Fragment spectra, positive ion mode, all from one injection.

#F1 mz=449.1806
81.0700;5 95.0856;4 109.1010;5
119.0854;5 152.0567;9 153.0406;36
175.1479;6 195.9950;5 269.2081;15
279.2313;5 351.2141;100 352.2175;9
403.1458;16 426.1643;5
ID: Ion C18H34NaO9S+, likely [M+Na]+ of C18H34O9S; structure open. This ion alone may not settle the call. (p = 0.90). Retention time: 5.1 min.
Annotated peaks: 81.0700 C6H9+; 95.0856 C7H11+; 109.1010 C8H13+; 119.0854 C9H11+; 175.1479 C13H19+; 269.2081 C14H30NaO3+ (loss of C4H4O6S); 351.2141 C18H32NaO5+ (loss of H2O4S)

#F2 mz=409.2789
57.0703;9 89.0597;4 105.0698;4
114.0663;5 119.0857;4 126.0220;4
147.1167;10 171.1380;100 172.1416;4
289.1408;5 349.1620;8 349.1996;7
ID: Ion C20H41O8+, likely [M+H]+ of C20H40O8; structure open. (p = 0.93). Retention time: 5.1 min.
Annotated peaks: 57.0703 C4H9+; 89.0597 C4H9O2+; 105.0698 C8H9+; 119.0857 C9H11+; 147.1167 C11H15+; 171.1380 C10H19O2+
Ranked candidates for C20H40O8 [M+H]+: 22% CCCCC(CC)C(=O)OCCOCCOCCOCCOCCOCCO; 9% CCCCCCCC(=O)OCCOCCOCCOCCOCCOCCO; 69% not listed

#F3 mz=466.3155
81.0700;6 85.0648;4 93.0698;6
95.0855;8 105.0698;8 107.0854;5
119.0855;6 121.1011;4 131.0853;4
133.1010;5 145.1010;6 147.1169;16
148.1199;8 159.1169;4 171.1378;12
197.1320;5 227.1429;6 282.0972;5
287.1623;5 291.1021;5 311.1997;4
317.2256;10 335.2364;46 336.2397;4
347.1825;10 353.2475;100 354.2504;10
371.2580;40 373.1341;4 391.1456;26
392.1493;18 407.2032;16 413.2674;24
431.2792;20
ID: Ion C26H44NO6+, likely [M+NH4]+ of C26H40O6; structure open. Class: Steroids and steroid derivatives. (p = 0.97). Retention time: 5.2 min.
Annotated peaks: 81.0700 C6H9+; 85.0648 C5H9O+; 93.0698 C7H9+; 95.0855 C7H11+; 105.0698 C8H9+; 107.0854 C8H11+; 119.0855 C9H11+; 121.1011 C9H13+; 131.0853 C10H11+; 145.1010 C11H13+; 147.1169 C11H15+; 159.1169 C12H15+; 171.1378 C10H19O2+; 197.1320 C15H17+; 227.1429 C16H19O+; 282.0972 C13H16NO6+ (loss of C13H28); 317.2256 C24H29+ (loss of C2H15NO6); 335.2364 C24H31O+ (loss of C2H13NO5); 353.2475 C24H33O2+ (loss of C2H11NO4); 371.2580 C24H35O3+ (loss of C2H9NO3); 413.2674 C26H37O4+ (loss of 2 H2O + NH3); 431.2792 C26H39O5+ (loss of H2O + NH3)
Ranked candidates for C26H40O6 [M+NH4]+: 9% CC(=O)OC1CC2CC(O)CCC2(C)C2CC(=O)C3(C)C(C(C)CCC(=O)O)CCC3C12; 6% CC(CCC(=O)OCCO)C1CCC2C3C(=O)CC4CC(O)CCC4(C)C3CC(=O)C12C; 85% not listed

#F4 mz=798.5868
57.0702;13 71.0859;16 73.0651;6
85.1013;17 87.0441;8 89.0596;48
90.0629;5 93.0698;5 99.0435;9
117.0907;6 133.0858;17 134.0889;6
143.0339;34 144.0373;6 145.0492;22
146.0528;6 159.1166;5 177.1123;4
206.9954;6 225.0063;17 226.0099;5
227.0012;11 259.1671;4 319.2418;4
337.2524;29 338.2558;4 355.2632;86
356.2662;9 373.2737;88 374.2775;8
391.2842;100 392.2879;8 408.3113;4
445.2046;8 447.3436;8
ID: Ion formula C48H80NO8+; adduct and structure open. This ion alone may not settle the call. (p = 0.92). Retention time: 5.3 min.
Annotated peaks: 57.0702 C4H9+; 71.0859 C5H11+; 73.0651 C4H9O+; 85.1013 C6H13+; 87.0441 C4H7O2+; 93.0698 C7H9+; 99.0435 C5H7O2+; 117.0907 C6H13O2+; 143.0339 C6H7O4+; 145.0492 C6H9O4+; 159.1166 C12H15+; 319.2418 C24H31+; 337.2524 C24H33O+; 355.2632 C24H35O2+; 373.2737 C24H37O3+; 391.2842 C24H39O4+; 408.3113 C24H42NO4+

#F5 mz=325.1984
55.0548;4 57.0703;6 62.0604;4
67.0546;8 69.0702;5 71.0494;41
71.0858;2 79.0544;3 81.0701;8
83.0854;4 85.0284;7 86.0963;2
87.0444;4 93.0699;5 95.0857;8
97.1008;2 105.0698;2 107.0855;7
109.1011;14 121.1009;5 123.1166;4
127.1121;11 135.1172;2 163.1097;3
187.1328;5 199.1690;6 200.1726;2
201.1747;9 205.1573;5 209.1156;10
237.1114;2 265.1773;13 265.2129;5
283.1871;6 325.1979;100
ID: Ion C16H30NaO5+, likely [M+Na]+ of C16H30O5; structure open. (p = 0.94). Retention time: 5.8 min.
Annotated peaks: 55.0548 C4H7+; 57.0703 C4H9+; 67.0546 C5H7+; 69.0702 C5H9+; 71.0494 C4H7O+; 71.0858 C5H11+; 79.0544 C6H7+; 81.0701 C6H9+; 83.0854 C6H11+; 85.0284 C4H5O2+; 87.0444 C4H7O2+; 93.0699 C7H9+; 95.0857 C7H11+; 97.1008 C7H13+; 105.0698 C8H9+; 107.0855 C8H11+; 109.1011 C8H13+; 121.1009 C9H13+; 123.1166 C9H15+; 127.1121 C8H15O+ (loss of C8H15NaO4); 135.1172 C10H15+ (loss of C6H15NaO5); 163.1097 C9H16NaO+ (loss of C7H14O4); 187.1328 C10H19O3+ (loss of C6H11NaO2); 199.1690 C12H23O2+ (loss of C4H7NaO3); 209.1156 C10H18NaO3+ (loss of C6H12O2); 265.1773 C14H26NaO3+ (loss of C2H4O2); 283.1871 C14H28NaO4+ (loss of C2H2O); 325.1979 C16H30NaO5+ precursor

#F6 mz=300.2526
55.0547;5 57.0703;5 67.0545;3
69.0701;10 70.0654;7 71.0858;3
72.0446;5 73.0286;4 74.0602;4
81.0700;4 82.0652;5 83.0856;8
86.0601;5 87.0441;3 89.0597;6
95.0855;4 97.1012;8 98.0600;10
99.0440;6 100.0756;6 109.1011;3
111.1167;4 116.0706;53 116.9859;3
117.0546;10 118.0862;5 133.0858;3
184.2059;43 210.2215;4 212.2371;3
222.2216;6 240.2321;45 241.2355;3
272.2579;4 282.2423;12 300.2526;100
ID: Ion formula probably C17H34NO3+. (p = 0.80). Retention time: 5.8 min.
Annotated peaks: 55.0547 C4H7+; 57.0703 C4H9+; 67.0545 C5H7+; 69.0701 C5H9+; 70.0654 C4H8N+; 71.0858 C5H11+; 72.0446 C3H6NO+; 73.0286 C3H5O2+; 74.0602 C3H8NO+; 81.0700 C6H9+; 82.0652 C5H8N+; 83.0856 C6H11+; 86.0601 C4H8NO+; 87.0441 C4H7O2+; 95.0855 C7H11+; 97.1012 C7H13+; 98.0600 C5H8NO+; 99.0440 C5H7O2+; 100.0756 C5H10NO+; 109.1011 C8H13+ (loss of C9H21NO3); 111.1167 C8H15+ (loss of C9H19NO3); 116.0706 C5H10NO2+ (loss of C12H24O); 117.0546 C5H9O3+ (loss of C12H25N); 118.0862 C5H12NO2+ (loss of C12H22O); 184.2059 C12H26N+ (loss of C5H8O3); 210.2215 C14H28N+ (loss of C3H6O3); 212.2371 C14H30N+ (loss of C3H4O3); 222.2216 C15H28N+ (loss of C2H6O3); 240.2321 C15H30NO+ (loss of C2H4O2); 272.2579 C16H34NO2+ (loss of CO); 282.2423 C17H32NO2+ (loss of H2O); 300.2526 C17H34NO3+ precursor

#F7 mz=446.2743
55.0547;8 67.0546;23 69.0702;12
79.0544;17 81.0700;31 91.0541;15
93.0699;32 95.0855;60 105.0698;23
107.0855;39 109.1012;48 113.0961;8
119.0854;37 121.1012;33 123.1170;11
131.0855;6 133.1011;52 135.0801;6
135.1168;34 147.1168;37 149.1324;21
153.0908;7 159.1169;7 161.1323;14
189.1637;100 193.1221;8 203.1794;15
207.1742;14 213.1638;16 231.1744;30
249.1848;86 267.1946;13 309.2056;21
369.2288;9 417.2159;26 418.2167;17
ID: Ion C22H40NO8+, likely [M+NH4]+ of C22H36O8; structure open. (p = 0.99). Retention time: 6.1 min.
Annotated peaks: 55.0547 C4H7+; 67.0546 C5H7+; 69.0702 C5H9+; 79.0544 C6H7+; 81.0700 C6H9+; 91.0541 C7H7+; 93.0699 C7H9+; 95.0855 C7H11+; 105.0698 C8H9+; 107.0855 C8H11+; 109.1012 C8H13+; 113.0961 C7H13O+; 119.0854 C9H11+; 121.1012 C9H13+; 123.1170 C9H15+; 131.0855 C10H11+; 135.0801 C9H11O+; 135.1168 C10H15+; 147.1168 C11H15+; 149.1324 C11H17+; 153.0908 C9H13O2+; 159.1169 C12H15+; 161.1323 C12H17+; 189.1637 C14H21+; 193.1221 C12H17O2+; 203.1794 C15H23+; 207.1742 C14H23O+; 213.1638 C16H21+; 231.1744 C16H23O+; 249.1848 C16H25O2+ (loss of C6H15NO6); 267.1946 C16H27O3+ (loss of C6H13NO5); 309.2056 C18H29O4+ (loss of C4H11NO4)

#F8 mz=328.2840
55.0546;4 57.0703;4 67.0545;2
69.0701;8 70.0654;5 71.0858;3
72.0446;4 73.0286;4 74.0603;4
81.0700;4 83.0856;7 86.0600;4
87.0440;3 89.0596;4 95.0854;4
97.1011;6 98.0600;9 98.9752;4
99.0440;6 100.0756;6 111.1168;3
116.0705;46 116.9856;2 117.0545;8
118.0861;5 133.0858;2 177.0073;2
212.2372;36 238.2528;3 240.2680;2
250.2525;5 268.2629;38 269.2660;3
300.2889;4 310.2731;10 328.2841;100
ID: Ion formula C19H38NO3+; adduct and structure open. (p = 0.95). Retention time: 6.6 min.
Annotated peaks: 55.0546 C4H7+; 57.0703 C4H9+; 67.0545 C5H7+; 69.0701 C5H9+; 70.0654 C4H8N+; 71.0858 C5H11+; 72.0446 C3H6NO+; 73.0286 C3H5O2+; 74.0603 C3H8NO+; 81.0700 C6H9+; 83.0856 C6H11+; 86.0600 C4H8NO+; 87.0440 C4H7O2+; 95.0854 C7H11+; 97.1011 C7H13+; 98.0600 C5H8NO+; 99.0440 C5H7O2+; 100.0756 C5H10NO+; 111.1168 C8H15+; 116.0705 C5H10NO2+; 117.0545 C5H9O3+; 118.0861 C5H12NO2+; 212.2372 C14H30N+ (loss of C5H8O3); 238.2528 C16H32N+ (loss of C3H6O3); 240.2680 C16H34N+ (loss of C3H4O3); 250.2525 C17H32N+ (loss of C2H6O3); 268.2629 C17H34NO+ (loss of C2H4O2); 300.2889 C18H38NO2+ (loss of CO); 310.2731 C19H36NO2+ (loss of H2O); 328.2841 C19H38NO3+ precursor

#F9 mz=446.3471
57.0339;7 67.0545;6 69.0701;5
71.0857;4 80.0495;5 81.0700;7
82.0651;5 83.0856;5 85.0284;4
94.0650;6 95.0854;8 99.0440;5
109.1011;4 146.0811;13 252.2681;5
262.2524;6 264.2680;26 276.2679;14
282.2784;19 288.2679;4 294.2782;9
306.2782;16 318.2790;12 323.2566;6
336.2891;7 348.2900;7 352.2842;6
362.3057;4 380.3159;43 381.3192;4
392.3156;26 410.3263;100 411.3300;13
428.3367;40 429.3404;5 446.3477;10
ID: Ion C24H48NO6+, likely [M+H]+ of C24H47NO6; structure open. (p = 0.80). Retention time: 6.7 min.
Annotated peaks: 57.0339 C3H5O+; 67.0545 C5H7+; 69.0701 C5H9+; 71.0857 C5H11+; 80.0495 C5H6N+; 81.0700 C6H9+; 82.0651 C5H8N+; 83.0856 C6H11+; 85.0284 C4H5O2+; 94.0650 C6H8N+; 95.0854 C7H11+; 99.0440 C5H7O2+; 109.1011 C8H13+; 146.0811 C6H12NO3+; 252.2681 C17H34N+ (loss of C7H14O6); 264.2680 C18H34N+ (loss of C6H14O6); 282.2784 C18H36NO+ (loss of C6H12O5); 294.2782 C19H36NO+ (loss of C5H12O5); 318.2790 C21H36NO+ (loss of C3H12O5); 336.2891 C21H38NO2+ (loss of C3H10O4); 348.2900 C22H38NO2+ (loss of C2H10O4); 352.2842 C21H38NO3+ (loss of C3H10O3); 362.3057 C23H40NO2+ (loss of CH8O4); 380.3159 C23H42NO3+ (loss of CH6O3); 392.3156 C24H42NO3+ (loss of 3 H2O); 410.3263 C24H44NO4+ (loss of 2 H2O); 428.3367 C24H46NO5+ (loss of H2O); 446.3477 C24H48NO6+ precursor

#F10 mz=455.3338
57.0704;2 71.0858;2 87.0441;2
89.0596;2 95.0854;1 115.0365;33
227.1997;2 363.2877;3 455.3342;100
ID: Ion C24H48NaO6+, likely [M+Na]+ of C24H48O6; structure open. (p = 0.96). Retention time: 6.9 min.
Annotated peaks: 57.0704 C4H9+; 71.0858 C5H11+; 87.0441 C4H7O2+; 95.0854 C7H11+; 115.0365 C3H8NaO3+; 227.1997 C14H27O2+; 363.2877 C21H40NaO3+ (loss of C3H8O3); 455.3342 C24H48NaO6+ precursor

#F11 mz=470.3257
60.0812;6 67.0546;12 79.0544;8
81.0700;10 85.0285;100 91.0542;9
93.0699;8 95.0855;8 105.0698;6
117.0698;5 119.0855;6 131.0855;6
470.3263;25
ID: Ion formula C29H44NO4+; adduct and structure open. Class: Fatty Acyls. (p = 0.99). Retention time: 7.1 min.
Annotated peaks: 60.0812 C3H10N+; 67.0546 C5H7+; 79.0544 C6H7+; 81.0700 C6H9+; 85.0285 C4H5O2+; 91.0542 C7H7+; 93.0699 C7H9+; 95.0855 C7H11+; 105.0698 C8H9+; 117.0698 C9H9+; 119.0855 C9H11+; 131.0855 C10H11+; 470.3263 C29H44NO4+ precursor

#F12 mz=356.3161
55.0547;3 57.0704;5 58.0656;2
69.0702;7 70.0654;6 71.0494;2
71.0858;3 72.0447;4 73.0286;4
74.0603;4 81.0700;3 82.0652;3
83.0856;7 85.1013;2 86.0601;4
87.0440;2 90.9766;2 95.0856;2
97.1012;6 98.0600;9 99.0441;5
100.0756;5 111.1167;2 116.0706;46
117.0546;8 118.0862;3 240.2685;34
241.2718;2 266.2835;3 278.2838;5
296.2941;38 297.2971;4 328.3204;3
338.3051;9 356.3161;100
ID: Ion formula probably C21H42NO3+. (p = 0.81). Retention time: 7.4 min.
Annotated peaks: 55.0547 C4H7+; 57.0704 C4H9+; 58.0656 C3H8N+; 69.0702 C5H9+; 70.0654 C4H8N+; 71.0494 C4H7O+; 71.0858 C5H11+; 72.0447 C3H6NO+; 73.0286 C3H5O2+; 74.0603 C3H8NO+; 81.0700 C6H9+; 82.0652 C5H8N+; 83.0856 C6H11+; 85.1013 C6H13+; 86.0601 C4H8NO+; 87.0440 C4H7O2+; 95.0856 C7H11+; 97.1012 C7H13+; 98.0600 C5H8NO+; 99.0441 C5H7O2+; 100.0756 C5H10NO+; 111.1167 C8H15+; 116.0706 C5H10NO2+; 117.0546 C5H9O3+; 118.0862 C5H12NO2+; 240.2685 C16H34N+ (loss of C5H8O3); 266.2835 C18H36N+ (loss of C3H6O3); 278.2838 C19H36N+ (loss of C2H6O3); 296.2941 C19H38NO+ (loss of C2H4O2); 328.3204 C20H42NO2+ (loss of CO); 338.3051 C21H40NO2+ (loss of H2O); 356.3161 C21H42NO3+ precursor

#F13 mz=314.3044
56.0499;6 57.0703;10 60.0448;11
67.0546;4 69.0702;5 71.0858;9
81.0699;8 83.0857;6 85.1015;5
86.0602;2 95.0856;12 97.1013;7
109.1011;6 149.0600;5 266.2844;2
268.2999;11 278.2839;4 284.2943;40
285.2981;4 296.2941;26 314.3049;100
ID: Ion formula C19H40NO2+; adduct and structure open. (p = 1.00). Retention time: 7.5 min.
Annotated peaks: 56.0499 C3H6N+; 57.0703 C4H9+; 60.0448 C2H6NO+; 67.0546 C5H7+; 69.0702 C5H9+; 71.0858 C5H11+; 81.0699 C6H9+; 83.0857 C6H11+; 85.1015 C6H13+; 86.0602 C4H8NO+; 95.0856 C7H11+; 97.1013 C7H13+; 109.1011 C8H13+; 266.2844 C18H36N+ (loss of CH4O2); 268.2999 C18H38N+ (loss of CH2O2); 278.2839 C19H36N+ (loss of 2 H2O); 284.2943 C18H38NO+ (loss of CH2O); 296.2941 C19H38NO+ (loss of H2O); 314.3049 C19H40NO2+ precursor
Ranked candidates for C19H39NO2 [M+H]+: 10% 2-amino-1-hydroxynonadecan-3-one, CCCCCCCCCCCCCCCCC(=O)C(N)CO; 90% not listed

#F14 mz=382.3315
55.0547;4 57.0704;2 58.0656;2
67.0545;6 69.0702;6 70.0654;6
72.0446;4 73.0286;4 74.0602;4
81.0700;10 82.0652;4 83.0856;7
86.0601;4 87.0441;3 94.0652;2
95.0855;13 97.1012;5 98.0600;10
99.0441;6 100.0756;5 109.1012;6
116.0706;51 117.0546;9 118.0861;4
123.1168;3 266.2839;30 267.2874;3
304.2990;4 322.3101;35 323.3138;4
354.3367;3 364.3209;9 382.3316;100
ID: Ion formula C23H44NO3+; adduct and structure open. (p = 0.98). Retention time: 7.6 min.
Annotated peaks: 55.0547 C4H7+; 57.0704 C4H9+; 58.0656 C3H8N+; 67.0545 C5H7+; 69.0702 C5H9+; 70.0654 C4H8N+; 72.0446 C3H6NO+; 73.0286 C3H5O2+; 74.0602 C3H8NO+; 81.0700 C6H9+; 82.0652 C5H8N+; 83.0856 C6H11+; 86.0601 C4H8NO+; 87.0441 C4H7O2+; 94.0652 C6H8N+; 95.0855 C7H11+; 97.1012 C7H13+; 98.0600 C5H8NO+; 99.0441 C5H7O2+; 100.0756 C5H10NO+; 109.1012 C8H13+; 116.0706 C5H10NO2+; 117.0546 C5H9O3+; 118.0861 C5H12NO2+; 123.1168 C9H15+; 266.2839 C18H36N+ (loss of C5H8O3); 304.2990 C21H38N+ (loss of C2H6O3); 322.3101 C21H40NO+ (loss of C2H4O2); 354.3367 C22H44NO2+ (loss of CO); 364.3209 C23H42NO2+ (loss of H2O); 382.3316 C23H44NO3+ precursor

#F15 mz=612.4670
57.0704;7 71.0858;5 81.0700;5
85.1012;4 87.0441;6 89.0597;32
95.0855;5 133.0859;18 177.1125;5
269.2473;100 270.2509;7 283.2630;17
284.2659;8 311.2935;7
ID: Ion C31H66NO10+, likely [M+NH4]+ of C31H62O10; structure open. Class: Fatty Acyls. (p = 0.97). Retention time: 7.6 min.
Annotated peaks: 57.0704 C4H9+; 71.0858 C5H11+; 81.0700 C6H9+; 85.1012 C6H13+; 87.0441 C4H7O2+; 89.0597 C4H9O2+; 95.0855 C7H11+; 177.1125 C8H17O4+; 269.2473 C17H33O2+; 283.2630 C18H35O2+; 311.2935 C20H39O2+
Ranked candidates for C31H62O10 [M+NH4]+: 17% CCCCCCCCCCCCCCC(=O)OCCOCCOCCOCCOCCOCCOCCOCCO (in silico); 3% CC(C)CCCCCCCCCCCC(=O)OCCOCCOCCOCCOCCOCCOCCOCCO (in silico); 80% not listed

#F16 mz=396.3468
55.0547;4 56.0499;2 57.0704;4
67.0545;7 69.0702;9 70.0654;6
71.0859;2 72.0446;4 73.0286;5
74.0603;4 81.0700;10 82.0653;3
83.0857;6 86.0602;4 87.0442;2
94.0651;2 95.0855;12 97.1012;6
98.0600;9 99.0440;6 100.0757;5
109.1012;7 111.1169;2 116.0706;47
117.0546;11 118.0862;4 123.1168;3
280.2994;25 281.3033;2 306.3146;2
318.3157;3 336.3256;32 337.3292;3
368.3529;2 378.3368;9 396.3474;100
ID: Ion formula C24H46NO3+; adduct and structure open. (p = 0.96). Retention time: 8.0 min.
Annotated peaks: 55.0547 C4H7+; 56.0499 C3H6N+; 57.0704 C4H9+; 67.0545 C5H7+; 69.0702 C5H9+; 70.0654 C4H8N+; 71.0859 C5H11+; 72.0446 C3H6NO+; 73.0286 C3H5O2+; 74.0603 C3H8NO+; 81.0700 C6H9+; 82.0653 C5H8N+; 83.0857 C6H11+; 86.0602 C4H8NO+; 87.0442 C4H7O2+; 94.0651 C6H8N+; 95.0855 C7H11+; 97.1012 C7H13+; 98.0600 C5H8NO+; 99.0440 C5H7O2+; 100.0757 C5H10NO+; 109.1012 C8H13+; 111.1169 C8H15+; 116.0706 C5H10NO2+; 117.0546 C5H9O3+; 118.0862 C5H12NO2+; 123.1168 C9H15+; 280.2994 C19H38N+ (loss of C5H8O3); 306.3146 C21H40N+ (loss of C3H6O3); 318.3157 C22H40N+ (loss of C2H6O3); 336.3256 C22H42NO+ (loss of C2H4O2); 368.3529 C23H46NO2+ (loss of CO); 378.3368 C24H44NO2+ (loss of H2O); 396.3474 C24H46NO3+ precursor

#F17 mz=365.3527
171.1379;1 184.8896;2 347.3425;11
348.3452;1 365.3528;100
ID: Ion formula C23H45N2O+; adduct and structure open. (p = 0.97). Retention time: 8.0 min.
Annotated peaks: 347.3425 C23H43N2+ (loss of H2O); 365.3528 C23H45N2O+ precursor

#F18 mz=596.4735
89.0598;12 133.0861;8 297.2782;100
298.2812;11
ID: Ion C31H66NO9+, likely [M+NH4]+ of C31H62O9; structure open. Class: Fatty Acyls. (p = 0.91). Retention time: 8.2 min.
Annotated peaks: 297.2782 C19H37O2+
Ranked candidates for C31H62O9 [M+NH4]+: 20% CCCCCCCCCCCCCCCCC(=O)OCCOCCOCCOCCOCCOCCOCCO (in silico); 80% not listed

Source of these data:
Organism: Homo sapiens
Instrument: Q Exactive
Study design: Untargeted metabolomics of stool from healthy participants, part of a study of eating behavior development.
Sample: extract: ethanol-water (9:1); method: C18 RP-UHPLC, Q Exactive, positive mode; clinical group: healthy; material: stool
Data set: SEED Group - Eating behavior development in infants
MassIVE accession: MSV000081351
